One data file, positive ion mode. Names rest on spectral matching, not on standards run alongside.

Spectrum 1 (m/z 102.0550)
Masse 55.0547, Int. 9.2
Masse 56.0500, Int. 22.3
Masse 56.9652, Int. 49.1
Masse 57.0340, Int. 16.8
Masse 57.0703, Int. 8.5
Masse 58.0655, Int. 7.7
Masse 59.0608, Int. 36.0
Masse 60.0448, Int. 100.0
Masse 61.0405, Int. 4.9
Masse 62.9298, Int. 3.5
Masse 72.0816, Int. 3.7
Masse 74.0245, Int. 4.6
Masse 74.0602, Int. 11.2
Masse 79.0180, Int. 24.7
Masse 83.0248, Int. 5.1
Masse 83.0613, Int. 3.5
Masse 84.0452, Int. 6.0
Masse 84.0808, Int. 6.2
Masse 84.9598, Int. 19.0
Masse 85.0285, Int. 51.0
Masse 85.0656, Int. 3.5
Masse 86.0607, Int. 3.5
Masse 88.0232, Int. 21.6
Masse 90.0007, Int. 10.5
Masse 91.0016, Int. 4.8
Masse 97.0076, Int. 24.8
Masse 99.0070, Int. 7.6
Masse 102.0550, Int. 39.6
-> Composition C4H8NO2+; not identified further. tR 6 s.
Annotated peaks: 56.0500 C3H6N+ (loss of CH2O2); 57.0340 C3H5O+ (loss of CH3NO); 58.0655 C3H8N+ (loss of CO2); 60.0448 C2H6NO+ (loss of C2H2O); 74.0245 C2H4NO2+ (loss of C2H4); 74.0602 C3H8NO+ (loss of CO); 84.0452 C4H6NO+ (loss of H2O); 85.0285 C4H5O2+ (loss of NH3); 102.0550 C4H8NO2+ (precursor)

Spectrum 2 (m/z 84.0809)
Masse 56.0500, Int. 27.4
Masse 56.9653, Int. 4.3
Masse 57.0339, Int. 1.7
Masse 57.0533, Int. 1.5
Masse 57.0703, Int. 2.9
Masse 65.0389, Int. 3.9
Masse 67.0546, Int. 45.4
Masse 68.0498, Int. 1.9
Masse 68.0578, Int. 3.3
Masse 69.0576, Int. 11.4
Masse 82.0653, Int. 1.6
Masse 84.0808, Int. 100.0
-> Composition C5H10N+; not identified further. tR 17 s.
Annotated peaks: 56.0500 C3H6N+ (loss of C2H4); 57.0703 C4H9+ (loss of HCN); 67.0546 C5H7+ (loss of NH3); 68.0498 C4H6N+ (loss of CH4); 84.0808 C5H10N+ (precursor)

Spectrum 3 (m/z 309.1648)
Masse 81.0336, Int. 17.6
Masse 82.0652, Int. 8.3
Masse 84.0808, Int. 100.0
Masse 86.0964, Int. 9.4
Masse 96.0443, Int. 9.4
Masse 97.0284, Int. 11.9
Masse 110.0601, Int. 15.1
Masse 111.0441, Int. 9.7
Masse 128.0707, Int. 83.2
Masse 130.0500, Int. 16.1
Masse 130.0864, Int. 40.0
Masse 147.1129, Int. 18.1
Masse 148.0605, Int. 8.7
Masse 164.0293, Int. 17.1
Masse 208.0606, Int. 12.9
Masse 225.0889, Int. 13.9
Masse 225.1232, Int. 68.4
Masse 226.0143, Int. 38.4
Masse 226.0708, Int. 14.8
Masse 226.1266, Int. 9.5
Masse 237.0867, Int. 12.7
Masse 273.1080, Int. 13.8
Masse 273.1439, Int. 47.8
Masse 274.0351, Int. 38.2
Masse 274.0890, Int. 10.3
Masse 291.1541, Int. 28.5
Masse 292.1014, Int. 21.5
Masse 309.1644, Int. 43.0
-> Tentative: fructosyl-lysine (C12H24N2O7, [M+H]+), C(O)(C(O)CO)C(O)C(=O)CNCCCCC(N)C(=O)O, or a close isomer. (Carboxylic acids and derivatives). tR 19 s.
Annotated peaks: 81.0336 C5H5O+; 82.0652 C5H8N+; 84.0808 C5H10N+; 86.0964 C5H12N+; 96.0443 C5H6NO+; 110.0601 C6H8NO+; 111.0441 C6H7O2+; 128.0707 C6H10NO2+; 130.0864 C6H12NO2+; 147.1129 C6H15N2O2+; 225.1232 C11H17N2O3+ (loss of CH8O4); 273.1439 C12H21N2O5+ (loss of 2 H2O); 291.1541 C12H23N2O6+ (loss of H2O); 309.1644 C12H25N2O7+ (precursor)

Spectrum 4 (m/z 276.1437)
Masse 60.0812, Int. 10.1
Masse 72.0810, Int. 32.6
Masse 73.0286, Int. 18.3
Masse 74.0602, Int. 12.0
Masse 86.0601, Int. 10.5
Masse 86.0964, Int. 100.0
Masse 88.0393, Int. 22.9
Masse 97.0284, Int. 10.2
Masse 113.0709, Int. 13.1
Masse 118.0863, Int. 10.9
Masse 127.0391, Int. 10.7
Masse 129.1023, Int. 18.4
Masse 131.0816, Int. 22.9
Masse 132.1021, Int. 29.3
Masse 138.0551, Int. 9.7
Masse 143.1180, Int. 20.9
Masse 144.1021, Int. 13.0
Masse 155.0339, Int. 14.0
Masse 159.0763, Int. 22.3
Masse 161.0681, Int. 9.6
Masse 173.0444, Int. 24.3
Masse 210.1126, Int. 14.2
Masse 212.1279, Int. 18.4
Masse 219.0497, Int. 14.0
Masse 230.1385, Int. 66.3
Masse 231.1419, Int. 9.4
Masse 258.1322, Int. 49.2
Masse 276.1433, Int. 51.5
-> Composition C12H22NO6+; not identified further. tR 27 s.
Annotated peaks: 60.0812 C3H10N+; 72.0810 C4H10N+; 73.0286 C3H5O2+; 74.0602 C3H8NO+; 86.0601 C4H8NO+; 86.0964 C5H12N+; 88.0393 C3H6NO2+; 97.0284 C5H5O2+; 118.0863 C5H12NO2+; 127.0391 C6H7O3+; 132.1021 C6H14NO2+; 138.0551 C7H8NO2+; 144.1021 C7H14NO2+; 173.0444 C7H9O5+; 210.1126 C11H16NO3+ (loss of CH6O3); 212.1279 C11H18NO3+ (loss of CH2O2 + H2O); 230.1385 C11H20NO4+ (loss of CH2O2); 258.1322 C12H20NO5+ (loss of H2O); 276.1433 C12H22NO6+ (precursor)

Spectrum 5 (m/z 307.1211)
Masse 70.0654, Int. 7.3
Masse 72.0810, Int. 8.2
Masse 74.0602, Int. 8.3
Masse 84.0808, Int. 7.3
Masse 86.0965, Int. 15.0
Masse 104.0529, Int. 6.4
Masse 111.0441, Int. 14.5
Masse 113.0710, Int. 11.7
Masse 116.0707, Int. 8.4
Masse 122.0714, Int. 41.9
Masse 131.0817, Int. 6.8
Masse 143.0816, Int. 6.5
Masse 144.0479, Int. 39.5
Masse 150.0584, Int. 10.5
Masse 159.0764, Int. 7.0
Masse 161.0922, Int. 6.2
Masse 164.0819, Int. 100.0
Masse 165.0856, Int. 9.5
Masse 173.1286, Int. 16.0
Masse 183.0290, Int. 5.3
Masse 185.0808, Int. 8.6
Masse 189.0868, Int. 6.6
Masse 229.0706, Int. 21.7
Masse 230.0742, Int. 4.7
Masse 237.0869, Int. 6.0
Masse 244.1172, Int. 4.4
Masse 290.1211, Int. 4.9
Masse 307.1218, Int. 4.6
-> Ion C14H19N4O2S+, likely [M]+ of C14H19N4O2S; structure open. tR 30 s.
Possible structures for C14H19N4O2S [M]+ (probability): 20% CC(=O)Nc1nc(C)ncc1C[n+]1csc(CCO)c1C (in silico); 7% CC(=O)OCCc1sc[n+](Cc2cnc(C)nc2N)c1C; 73% something else
Annotated peaks: 70.0654 C4H8N+; 72.0810 C4H10N+; 74.0602 C3H8NO+; 84.0808 C5H10N+; 86.0965 C5H12N+; 104.0529 C4H10NS+; 111.0441 C6H7O2+; 113.0710 C5H9N2O+; 116.0707 C5H10NO2+; 122.0714 C6H8N3+; 131.0817 C5H11N2O2+; 143.0816 C6H11N2O2+; 144.0479 C6H10NOS+; 150.0584 C5H12NO2S+; 164.0819 C8H10N3O+; 229.0706 C11H9N4O2+ (loss of C3H10S); 307.1218 C14H19N4O2S+ (precursor)

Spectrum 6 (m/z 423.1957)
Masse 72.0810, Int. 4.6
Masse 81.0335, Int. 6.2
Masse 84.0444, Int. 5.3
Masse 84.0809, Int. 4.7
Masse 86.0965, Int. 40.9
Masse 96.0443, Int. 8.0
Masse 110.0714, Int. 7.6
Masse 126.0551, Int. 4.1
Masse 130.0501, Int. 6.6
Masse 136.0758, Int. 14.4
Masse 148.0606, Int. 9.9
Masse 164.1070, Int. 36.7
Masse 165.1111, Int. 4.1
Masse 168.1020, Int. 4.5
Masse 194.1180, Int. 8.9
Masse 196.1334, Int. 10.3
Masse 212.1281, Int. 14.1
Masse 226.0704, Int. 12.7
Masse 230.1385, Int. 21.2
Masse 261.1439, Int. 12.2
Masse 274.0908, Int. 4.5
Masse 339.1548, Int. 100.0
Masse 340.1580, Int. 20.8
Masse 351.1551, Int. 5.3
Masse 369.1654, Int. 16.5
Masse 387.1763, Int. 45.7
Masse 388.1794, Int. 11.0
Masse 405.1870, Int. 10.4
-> Ion C17H31N2O10+, likely [M+H]+ of C17H30N2O10; structure open. Likely class: Carboxylic acids and derivatives. tR 32 s.
Possible structures for C17H30N2O10 [M+H]+ (probability): 14% CC(C)CC(NCC(=O)C(O)C(O)C(O)CO)C(=O)NC(CCC(=O)O)C(=O)O (in silico); 5% N-Fructosyl isoleucylglutamate, CCC(C)C(NCC1(O)OCC(O)C(O)C1O)C(=O)NC(CCC(=O)O)C(=O)O; 3% CCC(C)C(NCC(=O)C(O)C(O)C(O)CO)C(=O)NC(CCC(=O)O)C(=O)O (in silico); 78% something else
Annotated peaks: 72.0810 C4H10N+; 81.0335 C5H5O+; 84.0444 C4H6NO+; 84.0809 C5H10N+; 86.0965 C5H12N+; 96.0443 C5H6NO+; 126.0551 C6H8NO2+; 130.0501 C5H8NO3+; 136.0758 C8H10NO+; 148.0606 C5H10NO4+; 164.1070 C10H14NO+; 168.1020 C9H14NO2+; 194.1180 C11H16NO2+; 196.1334 C11H18NO2+; 212.1281 C11H18NO3+; 226.0704 C10H12NO5+; 230.1385 C11H20NO4+; 261.1439 C11H21N2O5+; 274.0908 C11H16NO7+; 339.1548 C16H23N2O6+ (loss of CH8O4); 351.1551 C17H23N2O6+ (loss of H8O4); 369.1654 C17H25N2O7+ (loss of 3 H2O); 387.1763 C17H27N2O8+ (loss of 2 H2O); 405.1870 C17H29N2O9+ (loss of H2O)

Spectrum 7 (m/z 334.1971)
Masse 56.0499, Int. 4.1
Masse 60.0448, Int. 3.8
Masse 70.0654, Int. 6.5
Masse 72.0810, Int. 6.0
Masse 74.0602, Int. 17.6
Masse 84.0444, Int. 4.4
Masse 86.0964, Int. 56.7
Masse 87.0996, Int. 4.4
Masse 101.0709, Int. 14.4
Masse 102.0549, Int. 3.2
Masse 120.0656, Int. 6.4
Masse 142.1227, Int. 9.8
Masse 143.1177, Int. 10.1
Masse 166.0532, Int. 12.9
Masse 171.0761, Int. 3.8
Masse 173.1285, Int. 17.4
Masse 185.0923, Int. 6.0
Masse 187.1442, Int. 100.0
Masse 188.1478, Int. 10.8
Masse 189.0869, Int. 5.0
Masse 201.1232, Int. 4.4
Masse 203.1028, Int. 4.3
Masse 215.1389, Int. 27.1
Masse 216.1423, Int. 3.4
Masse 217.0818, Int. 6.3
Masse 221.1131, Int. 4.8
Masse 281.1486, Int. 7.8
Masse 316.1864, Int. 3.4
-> Ion C14H28N3O6+, likely [M+H]+ of C14H27N3O6; structure open. Likely class: Polypeptides. tR 35 s.
Possible structures for C14H27N3O6 [M+H]+ (probability): 19% Thr-Leu-Thr, CC(C)CC(NC(=O)C(N)C(C)O)C(=O)NC(C(=O)O)C(C)O; 11% Thr-Ile-Thr, CCC(C)C(NC(=O)C(N)C(C)O)C(=O)NC(C(=O)O)C(C)O; 70% something else
Annotated peaks: 56.0499 C3H6N+; 70.0654 C4H8N+; 72.0810 C4H10N+; 74.0602 C3H8NO+; 84.0444 C4H6NO+; 86.0964 C5H12N+; 101.0709 C4H9N2O+; 120.0656 C4H10NO3+; 142.1227 C8H16NO+; 143.1177 C7H15N2O+; 166.0532 C11H6N2+•; 173.1285 C8H17N2O2+; 185.0923 C8H13N2O3+; 187.1442 C9H19N2O2+; 189.0869 C7H13N2O4+; 201.1232 C9H17N2O3+; 203.1028 C8H15N2O4+; 215.1389 C10H19N2O3+; 217.0818 C8H13N2O5+; 221.1131 C8H17N2O5+; 281.1486 C14H21N2O4+ (loss of 2 H2O + NH3)

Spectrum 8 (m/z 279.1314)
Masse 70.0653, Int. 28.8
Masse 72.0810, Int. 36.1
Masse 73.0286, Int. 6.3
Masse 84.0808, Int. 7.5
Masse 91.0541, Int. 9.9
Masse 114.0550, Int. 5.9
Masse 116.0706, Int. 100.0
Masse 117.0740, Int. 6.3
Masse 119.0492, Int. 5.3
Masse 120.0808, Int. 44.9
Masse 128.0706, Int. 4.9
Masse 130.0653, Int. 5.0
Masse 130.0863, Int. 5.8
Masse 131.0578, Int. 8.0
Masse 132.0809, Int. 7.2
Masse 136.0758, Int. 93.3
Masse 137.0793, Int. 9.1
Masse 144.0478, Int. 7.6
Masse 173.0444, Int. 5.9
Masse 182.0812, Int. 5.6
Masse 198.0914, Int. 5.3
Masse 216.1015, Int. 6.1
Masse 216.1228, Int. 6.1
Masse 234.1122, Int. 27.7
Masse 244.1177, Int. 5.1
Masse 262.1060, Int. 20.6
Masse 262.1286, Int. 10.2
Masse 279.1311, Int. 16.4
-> Ion C14H19N2O4+, likely [M+H]+ of C14H18N2O4; structure open. Likely class: Carboxylic acids and derivatives. tR 38 s.
Possible structures for C14H18N2O4 [M+H]+ (probability): 30% tyrosyl-proline, NC(Cc1ccc(O)cc1)C(=O)N1CCCC1C(=O)O; 3% prolyltyrosine, O=C(O)C(Cc1ccc(O)cc1)NC(=O)C1CCCN1; 67% something else
Annotated peaks: 70.0653 C4H8N+; 72.0810 C4H10N+; 73.0286 C3H5O2+; 84.0808 C5H10N+; 91.0541 C7H7+; 114.0550 C5H8NO2+; 116.0706 C5H10NO2+; 119.0492 C8H7O+; 120.0808 C8H10N+; 128.0706 C6H10NO2+; 130.0653 C9H8N+; 130.0863 C6H12NO2+; 132.0809 C9H10N+; 136.0758 C8H10NO+; 182.0812 C9H12NO3+ (loss of C5H7NO); 198.0914 C13H12NO+ (loss of CH7NO3); 216.1015 C13H14NO2+ (loss of CH5NO2); 234.1122 C13H16NO3+ (loss of CH3NO); 262.1060 C14H16NO4+ (loss of NH3); 279.1311 C14H19N2O4+ (precursor)

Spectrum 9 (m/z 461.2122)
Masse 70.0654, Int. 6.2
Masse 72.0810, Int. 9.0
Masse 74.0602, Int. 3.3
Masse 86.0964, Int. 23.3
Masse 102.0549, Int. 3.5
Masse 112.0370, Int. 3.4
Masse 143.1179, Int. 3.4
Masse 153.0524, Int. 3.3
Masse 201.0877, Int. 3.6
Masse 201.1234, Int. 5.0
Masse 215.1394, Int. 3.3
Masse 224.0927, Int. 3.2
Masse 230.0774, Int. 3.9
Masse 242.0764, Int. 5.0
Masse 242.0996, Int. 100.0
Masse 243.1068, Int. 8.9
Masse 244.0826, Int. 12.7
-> Composition C18H34N2NaO10+; not identified further. tR 41 s.
Annotated peaks: 70.0654 C4H8N+; 72.0810 C4H10N+; 86.0964 C5H12N+; 201.1234 C9H17N2O3+; 242.0996 C9H17NNaO5+; 243.1068 C8H19O8+; 244.0826 C10H14NO6+

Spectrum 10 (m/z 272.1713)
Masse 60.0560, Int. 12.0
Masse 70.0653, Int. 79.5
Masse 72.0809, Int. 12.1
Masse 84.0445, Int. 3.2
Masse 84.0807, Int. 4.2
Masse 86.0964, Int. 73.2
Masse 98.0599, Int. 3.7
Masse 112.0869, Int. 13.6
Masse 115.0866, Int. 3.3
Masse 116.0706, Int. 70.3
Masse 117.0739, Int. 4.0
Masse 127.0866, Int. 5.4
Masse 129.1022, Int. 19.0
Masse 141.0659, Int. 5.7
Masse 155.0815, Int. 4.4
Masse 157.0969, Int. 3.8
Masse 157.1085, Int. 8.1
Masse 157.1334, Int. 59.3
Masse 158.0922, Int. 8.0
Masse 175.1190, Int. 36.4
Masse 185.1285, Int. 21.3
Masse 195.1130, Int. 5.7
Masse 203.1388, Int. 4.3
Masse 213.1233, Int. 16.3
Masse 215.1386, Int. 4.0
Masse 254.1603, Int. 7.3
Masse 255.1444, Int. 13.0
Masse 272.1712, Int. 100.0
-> Composition C11H22N5O3+; not identified further. Likely class: Carboxylic acids and derivatives. tR 42 s.
Annotated peaks: 70.0653 C4H8N+; 72.0809 C4H10N+; 84.0445 C4H6NO+; 84.0807 C5H10N+; 86.0964 C5H12N+; 98.0599 C5H8NO+; 112.0869 C5H10N3+; 115.0866 C5H11N2O+; 116.0706 C5H10NO2+; 127.0866 C6H11N2O+; 129.1022 C6H13N2O+; 141.0659 C6H9N2O2+; 155.0815 C7H11N2O2+; 157.0969 C7H13N2O2+; 157.1085 C6H13N4O+; 157.1334 C8H17N2O+; 158.0922 C6H12N3O2+; 175.1190 C6H15N4O2+ (loss of C5H7NO); 185.1285 C9H17N2O2+ (loss of C2H5N3O); 195.1130 C10H15N2O2+ (loss of CH7N3O); 203.1388 C9H19N2O3+ (loss of C2H3N3); 213.1233 C10H17N2O3+ (loss of CH5N3); 215.1386 C10H19N2O3+ (loss of CH3N3); 254.1603 C11H20N5O2+ (loss of H2O); 255.1444 C11H19N4O3+ (loss of NH3); 272.1712 C11H22N5O3+ (precursor)

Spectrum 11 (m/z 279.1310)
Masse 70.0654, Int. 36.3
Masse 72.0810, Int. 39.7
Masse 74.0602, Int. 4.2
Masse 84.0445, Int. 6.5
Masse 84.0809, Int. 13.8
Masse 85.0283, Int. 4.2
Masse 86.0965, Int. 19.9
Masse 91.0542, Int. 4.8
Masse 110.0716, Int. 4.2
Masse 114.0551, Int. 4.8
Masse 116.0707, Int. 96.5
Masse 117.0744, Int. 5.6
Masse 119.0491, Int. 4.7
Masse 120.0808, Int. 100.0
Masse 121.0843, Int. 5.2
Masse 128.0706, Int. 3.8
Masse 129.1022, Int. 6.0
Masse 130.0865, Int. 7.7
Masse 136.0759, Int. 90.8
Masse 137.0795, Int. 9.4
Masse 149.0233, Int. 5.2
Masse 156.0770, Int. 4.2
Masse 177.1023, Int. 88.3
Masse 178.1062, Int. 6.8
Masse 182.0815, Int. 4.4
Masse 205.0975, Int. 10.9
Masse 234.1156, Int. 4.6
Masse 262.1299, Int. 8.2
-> Composition C12H20N2NaO4+; not identified further. This ion alone may not settle the call. tR 60 s.
Annotated peaks: 70.0654 C4H8N+; 72.0810 C4H10N+; 74.0602 C3H8NO+; 84.0445 C4H6NO+; 84.0809 C5H10N+; 85.0283 C4H5O2+; 86.0965 C5H12N+; 91.0542 C7H7+; 114.0551 C5H8NO2+; 116.0707 C5H10NO2+; 119.0491 C8H7O+; 120.0808 C8H10N+; 129.1022 C6H13N2O+; 130.0865 C6H12NO2+; 136.0759 C8H10NO+; 149.0233 C8H5O3+; 177.1023 C10H13N2O+; 182.0815 C9H12NO3+ (loss of C3H8NNaO); 205.0975 C11H13N2O2+ (loss of CH7NaO2)

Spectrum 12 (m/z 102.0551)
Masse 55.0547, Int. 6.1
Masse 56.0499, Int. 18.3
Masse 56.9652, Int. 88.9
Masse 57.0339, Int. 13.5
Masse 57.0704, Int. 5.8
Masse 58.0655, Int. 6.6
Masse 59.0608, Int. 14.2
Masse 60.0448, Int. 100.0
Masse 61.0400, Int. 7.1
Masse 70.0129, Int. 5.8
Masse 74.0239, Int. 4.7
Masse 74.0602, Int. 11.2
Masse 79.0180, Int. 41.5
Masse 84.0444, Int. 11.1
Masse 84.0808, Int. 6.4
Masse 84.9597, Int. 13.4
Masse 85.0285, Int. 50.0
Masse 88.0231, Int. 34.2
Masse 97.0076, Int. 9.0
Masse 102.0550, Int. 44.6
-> Composition C4H8NO2+; not identified further. Possibly formed in the source. tR 73 s.
Annotated peaks: 56.0499 C3H6N+ (loss of CH2O2); 57.0339 C3H5O+ (loss of CH3NO); 58.0655 C3H8N+ (loss of CO2); 60.0448 C2H6NO+ (loss of C2H2O); 74.0239 C2H4NO2+ (loss of C2H4); 74.0602 C3H8NO+ (loss of CO); 84.0444 C4H6NO+ (loss of H2O); 85.0285 C4H5O2+ (loss of NH3); 102.0550 C4H8NO2+ (precursor)

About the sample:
Source: Mus musculus
Instrument: Q-Exactive
Study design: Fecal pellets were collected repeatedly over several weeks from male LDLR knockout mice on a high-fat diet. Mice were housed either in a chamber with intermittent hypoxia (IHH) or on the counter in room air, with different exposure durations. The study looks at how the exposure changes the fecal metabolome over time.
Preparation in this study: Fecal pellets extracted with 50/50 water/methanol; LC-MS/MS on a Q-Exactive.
This injection: cage: 6; latitude and longitude as deposited: 32.84 N, 117.26 W; time: collection 11; genotype: LDLR knockout; dose: 6 weeks; extract: 50/50 water/methanol; material: feces; medium: high-fat diet; setting: In chamber; treatment: intermittent hypoxia (IHH)
Project: Mouse Fecal Metabolites
Keywords: Mouse, Fecal, Feces
